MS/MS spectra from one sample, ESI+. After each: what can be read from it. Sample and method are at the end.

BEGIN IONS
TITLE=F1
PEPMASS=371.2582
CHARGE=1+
57.0704 3
71.0497 4 C4H7O+
74.0971 18
80.9484 4
119.0854 2
133.1013 100 C10H13+
147.0805 2
151.1115 8 C10H15O+
153.0908 18 C9H13O2+
157.1015 3
173.1325 13 C13H17+
175.1121 14 C12H15O+
175.1482 22 C13H19+
201.1277 4 C14H17O+
211.1126 3
229.1222 10 C15H17O2+
241.1586 29 C17H21O+
283.2055 4 C20H27O+
311.1999 4
329.2109 64
329.2558 2
371.2581 7 precursor
END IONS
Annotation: Ion formula C24H35O3+; adduct and structure open. Confidence 0.95. Retention 10.5 min.

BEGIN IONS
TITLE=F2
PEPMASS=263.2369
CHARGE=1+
57.0706 15 C4H9+
67.0549 74 C5H7+
69.0705 16 C5H9+
79.0548 13 C6H7+
81.0704 100 C6H9+
83.0861 15 C6H11+
93.0704 20 C7H9+
95.0860 93 C7H11+
105.0702 10 C8H9+
107.0859 15 C8H11+
109.1015 55 C8H13+
119.0857 11 C9H11+
121.1014 18 C9H13+
123.1170 27 C9H15+
133.1012 17 C10H13+
135.1169 11 C10H15+
137.1325 12 C10H17+
147.1168 14 C11H15+
149.1325 10 C11H17+
161.1325 12 C12H17+
245.2263 24 C18H29+
263.2367 48 precursor
END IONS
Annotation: Ion formula C18H31O+; adduct and structure open. Class: Fatty Acyls. Confidence 1.00. Retention 10.6 min.

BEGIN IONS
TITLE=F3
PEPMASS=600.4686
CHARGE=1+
57.0706 32 C4H9+
69.0705 3
71.0862 25 C5H11+
73.0655 9 C4H9O+
74.0972 11
85.1017 18 C6H13+
87.0445 6 C4H7O2+
89.0602 100 C4H9O2+
97.1016 2
99.1173 4 C7H15+
107.0707 2
111.1167 2
113.1328 2
117.0912 4 C6H13O2+
133.0861 34 C6H13O3+
169.1950 3
177.1120 10 C8H17O4+
219.1956 7 C12H27O3+
END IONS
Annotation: Ion formula C30H66NO10+; adduct and structure open. Class: Organooxygen compounds. Confidence 1.00. Retention 10.4 min.

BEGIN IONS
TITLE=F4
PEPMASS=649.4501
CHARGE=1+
57.0708 6 C4H9+
69.0518 6
74.0970 19
80.9482 5
104.9063 5
217.0347 48 C8H9O7+
219.1751 5 C15H23O+
303.3457 7
649.4496 100 precursor
END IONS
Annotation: C32H66NaO11+; most likely C32H66O11 as [M+Na]+. No structure assigned. Class: Organooxygen compounds. This ion alone may not settle the call. Confidence 0.91. Retention 10.4 min.

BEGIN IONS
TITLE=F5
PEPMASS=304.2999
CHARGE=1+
57.0705 4 C4H9+
58.0658 5 C3H8N+
71.0862 3 C5H11+
76.0729 1
80.0501 34 C5H6N+
85.1019 3 C6H13+
91.0547 15 C7H7+
212.2374 6 C14H30N+
217.8242 8
304.2999 100 precursor
END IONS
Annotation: Ion formula C21H38N+; adduct and structure open. Confidence 1.00. Retention 10.5 min.

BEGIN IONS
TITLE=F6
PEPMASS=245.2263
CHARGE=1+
57.0706 11 C4H9+
67.0549 21 C5H7+
69.0705 14 C5H9+
79.0548 14 C6H7+
81.0704 30 C6H9+
91.0547 22 C7H7+
93.0703 26 C7H9+
95.0860 35 C7H11+
105.0702 23 C8H9+
107.0859 20 C8H11+
109.1015 16 C8H13+
119.0858 29 C9H11+
121.1014 29 C9H13+
133.1013 44 C10H13+
135.1169 16 C10H15+
147.1169 38 C11H15+
149.1325 16 C11H17+
161.1325 40 C12H17+
163.1481 22 C12H19+
175.1481 27 C13H19+
189.1638 14 C14H21+
245.2263 100 precursor
END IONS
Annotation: Ion formula C18H29+; adduct and structure open. Confidence 1.00. Retention 10.6 min.

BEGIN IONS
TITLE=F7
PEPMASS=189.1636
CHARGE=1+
67.0547 11 C5H7+
69.0705 6 C5H9+
75.9404 4
79.0547 9 C6H7+
81.0702 12 C6H9+
91.0546 22 C7H7+
93.0700 14 C7H9+
95.0858 22 C7H11+
105.0702 25 C8H9+
107.0857 29 C8H11+
109.1017 7 C8H13+
119.0856 26 C9H11+
121.1015 20 C9H13+
133.1011 42 C10H13+
147.1169 26 C11H15+
161.1318 12
168.0565 7
189.1638 100 precursor
END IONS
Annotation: Ion formula C14H21+; adduct and structure open. Confidence 1.00. Retention 10.6 min.

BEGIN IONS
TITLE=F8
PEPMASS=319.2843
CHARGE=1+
57.0706 52 C4H9+
71.0862 37 C5H11+
83.9442 4
85.1018 22 C6H13+
89.0602 100
107.0702 4 C4H11O3+
133.0859 10
151.0962 12 C6H15O4+
219.2424 10
219.2686 8
237.2084 4
303.3404 5
END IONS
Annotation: C18H38O4, seen as [M+H]+. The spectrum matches Triethylene Glycol Monododecyl Ether, CCCCCCCCCCCCOCCOCCOCCO (MSI level 2). Branching and double-bond position are not determined by this spectrum. Retention 10.5 min.

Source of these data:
Source given for the study: environmental samples
Instrument: Q Exactive
Preparation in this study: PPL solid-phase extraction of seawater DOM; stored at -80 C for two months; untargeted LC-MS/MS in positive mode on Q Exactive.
Sample: setting: CTD cast seawater; material: seawater dissolved organic matter (PPL extract); method: LC-MS/MS positive mode, Q Exactive
Data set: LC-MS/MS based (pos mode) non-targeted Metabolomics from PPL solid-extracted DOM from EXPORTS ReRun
Tags: dom, EXPORTS, Marine Metabolomics
